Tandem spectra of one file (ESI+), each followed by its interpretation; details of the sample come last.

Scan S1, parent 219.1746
**big peaks** 219.174 [C15H23O+ (precursor)]
**mid-size peaks** 163.112 [C11H15O+ loss of C4H8] / 113.964
**small peaks** 201.164 [C15H21+ loss of H2O] / 191.143 [C13H19O+ loss of C2H4] / 187.082 / 177.127 [C12H17O+ loss of C3H6] / 161.132 [C12H17+ loss of C3H6O] / 159.117 [C12H15+ loss of C3H8O] / 154.990 / 149.096 [C10H13O+ loss of C5H10] / 145.101 [C11H13+ loss of C4H10O] / 139.112 [C9H15O+ loss of C6H8] / 135.117 [C10H15+ loss of C5H8O] / 133.101 [C10H13+ loss of C5H10O] / 131.974 / 131.086 [C10H11+ loss of C5H12O] / 128.951 / 125.096 [C8H13O+ loss of C7H10] / 121.101 [C9H13+ loss of C6H10O] / 119.086 [C9H11+] / 111.081 [C7H11O+] / 109.101 [C8H13+] / 107.086 [C8H11+] / 97.065 [C6H9O+] / 95.086 [C7H11+] / 90.948 / 81.070 [C6H9+]
The ion is C15H23O+. (p = 1.00). RT 9.0 min.

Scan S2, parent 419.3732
**big peaks** 133.086 / 89.060
**mid-size peaks** 419.377 [C24H51O5+ (precursor)] / 195.123 [C8H19O5+] / 177.112 / 151.096 [C6H15O4+] / 107.071 [C4H11O3+] / 85.102 [C6H13+]
**small peaks** 97.102 [C7H13+] / 83.086
The ion is C24H51O5+. Likely class: Organooxygen compounds. (p = 1.00). RT 7.7 min.

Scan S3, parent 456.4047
**big peaks** 225.148 [C13H21O3+] / 197.154 [C12H21O2+]
**mid-size peaks** 207.138 [C13H19O2+] / 189.127 [C13H17O+] / 179.143 [C12H19O+] / 165.127 [C11H17O+] / 161.132 [C12H17+] / 147.117 [C11H15+] / 137.060 [C8H9O2+] / 119.086 [C9H11+]
**small peaks** 151.075 / 133.101 / 133.065 / 125.133 / 125.060 [C7H9O2+] / 121.101 / 111.044 [C6H7O2+] / 109.102 [C8H13+] / 109.065 / 107.086 [C8H11+] / 105.070 / 101.024 [C4H5O3+] / 95.086 [C7H11+] / 83.086 / 81.070
Ion formula probably C27H54NO4+. (p = 0.63). RT 8.0 min.

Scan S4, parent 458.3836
**big peaks** 275.258 [C16H35O3+] / 167.107 [C10H15O2+] / 149.096 [C10H13O+] / 131.086 [C10H11+] / 121.101 [C9H13+] / 107.071 [C4H11O3+] / 89.060
**mid-size peaks** 139.112 [C9H15O+] / 121.065 [C8H9O+] / 113.060 [C6H9O2+] / 111.044 [C6H7O2+] / 97.029 [C5H5O2+] / 93.070 [C7H9+] / 85.102 [C6H13+] / 81.071 [C6H9+] / 79.055 [C6H7+]
**small peaks** 209.154 / 191.143 / 149.132 / 125.060 [C7H9O2+] / 123.117 / 97.065 / 95.086 / 91.055
The ion is C26H52NO5+. (p = 0.99). RT 7.9 min.

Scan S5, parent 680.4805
**big peaks** 663.454 [C42H64O4P+ loss of NH3] / 607.391 [C38H56O4P+ loss of C4H11N] / 551.329 [C34H48O4P+] / 495.266 [C30H40O4P+] / 439.203 [C26H32O4P+]
**mid-size peaks** 383.141 [C22H24O4P+] / 327.078 [C18H16O4P+] / 87.045
**small peaks** 663.352 / 133.086 / 117.091 / 100.076 / 89.060
Tris(2,4-di-tert-butylphenyl)phosphate, CC(C)(C)c1ccc(OP(=O)(Oc2ccc(C(C)(C)C)cc2C(C)(C)C)Oc2ccc(C(C)(C)C)cc2C(C)(C)C)c(C(C)(C)C)c1 or a close isomer (C42H63O4P, [M+NH4]+). Likely class: Organic phosphoric acids and derivatives. (p = 0.91). RT 8.4 min.
Ranked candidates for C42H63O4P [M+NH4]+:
Tris(2,4-di-tert-butylphenyl)phosphate, CC(C)(C)c1ccc(OP(=O)(Oc2ccc(C(C)(C)C)cc2C(C)(C)C)Oc2ccc(C(C)(C)C)cc2C(C)(C)C)c(C(C)(C)C)c1 (0.42)
other (0.58)

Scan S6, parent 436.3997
**big peaks** 419.373 [C24H51O5+ loss of NH3] / 395.304 / 195.123 [C8H19O5+] / 133.086 / 89.060
**mid-size peaks** 394.301 / 177.112 / 151.096 [C6H15O4+] / 149.023 / 107.071 [C4H11O3+] / 85.102 [C6H13+]
**small peaks** 313.309 / 167.034 / 111.117 / 97.102 [C7H13+] / 83.086
Ion C24H54NO5+, likely [M+NH4]+ of C24H50O5; structure open. Likely class: Organooxygen compounds. (p = 0.99). RT 7.9 min.
Ranked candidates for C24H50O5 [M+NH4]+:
2-[2-[2-(2-hexadecoxyethoxy)ethoxy]ethoxy]ethanol, CCCCCCCCCCCCCCCCOCCOCCOCCOCCO (0.48)
other (0.52)

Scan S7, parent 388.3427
**big peaks** 147.065 [C6H11O4+] / 129.055 [C6H9O3+] / 111.044 [C6H7O2+] / 101.060 [C5H9O2+]
**mid-size peaks** 259.190 [C14H27O4+ from *OC(=O)CCCCC(=O)OCC(CC)CCCC] / 83.050 [C5H7O+]
**small peaks** 241.180
Di(2-ethylhexyl) adipate, CCCCC(CC)COC(=O)CCCCC(=O)OCC(CC)CCCC; C22H42O4, [M+NH4]+. No standard was run. Likely class: Fatty Acyls. (p = 0.91). RT 8.0 min.
Ranked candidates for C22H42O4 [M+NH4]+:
Di(2-ethylhexyl) adipate, CCCCC(CC)COC(=O)CCCCC(=O)OCC(CC)CCCC (0.91)
other (0.09)

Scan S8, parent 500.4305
**big peaks** 225.148 [C13H21O3+] / 197.154 [C12H21O2+]
**mid-size peaks** 269.174 [C15H25O4+] / 207.138 [C13H19O2+] / 189.127 [C13H17O+] / 179.143 [C12H19O+] / 161.132 [C12H17+] / 147.117 [C11H15+] / 137.060 [C8H9O2+] / 119.086 [C9H11+] / 111.044 [C6H7O2+]
**small peaks** 165.127 [C11H17O+] / 151.075 / 135.117 / 133.101 / 133.065 / 125.132 / 125.060 [C7H9O2+] / 109.101 / 109.065 / 107.086 [C8H11+] / 105.070 / 101.024 [C4H5O3+] / 95.086 [C7H11+] / 83.086 / 81.071
Ion formula probably C29H58NO5+. (p = 0.84). RT 8.0 min.

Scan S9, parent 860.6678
**big peaks** 133.086 [C6H13O3+] / 89.060 [C4H9O2+]
**mid-size peaks** 442.301 [C20H44NO9+] / 441.297 / 177.112 [C8H17O4+] / 117.091 [C6H13O2+] / 97.102 [C7H13+] / 87.045 [C4H7O2+] / 85.102 [C6H13+]
**small peaks** 860.664 [C44H94NO14+ (precursor)] / 341.341 / 221.138 / 175.096 / 131.070 / 111.117 [C8H15+] / 99.117 / 83.086 [C6H11+]
The ion is C44H94NO14+. Likely class: Organooxygen compounds. (p = 0.99). RT 8.2 min.

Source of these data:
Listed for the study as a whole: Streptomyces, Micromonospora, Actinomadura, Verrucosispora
Mass spectrometer: Q Exactive
Sample metadata: time: 7 days; material: bacterial culture crude extract; extract: ethyl acetate; medium: medium A1; method: Q Exactive, C18, positive mode; strain: PTE-001
Data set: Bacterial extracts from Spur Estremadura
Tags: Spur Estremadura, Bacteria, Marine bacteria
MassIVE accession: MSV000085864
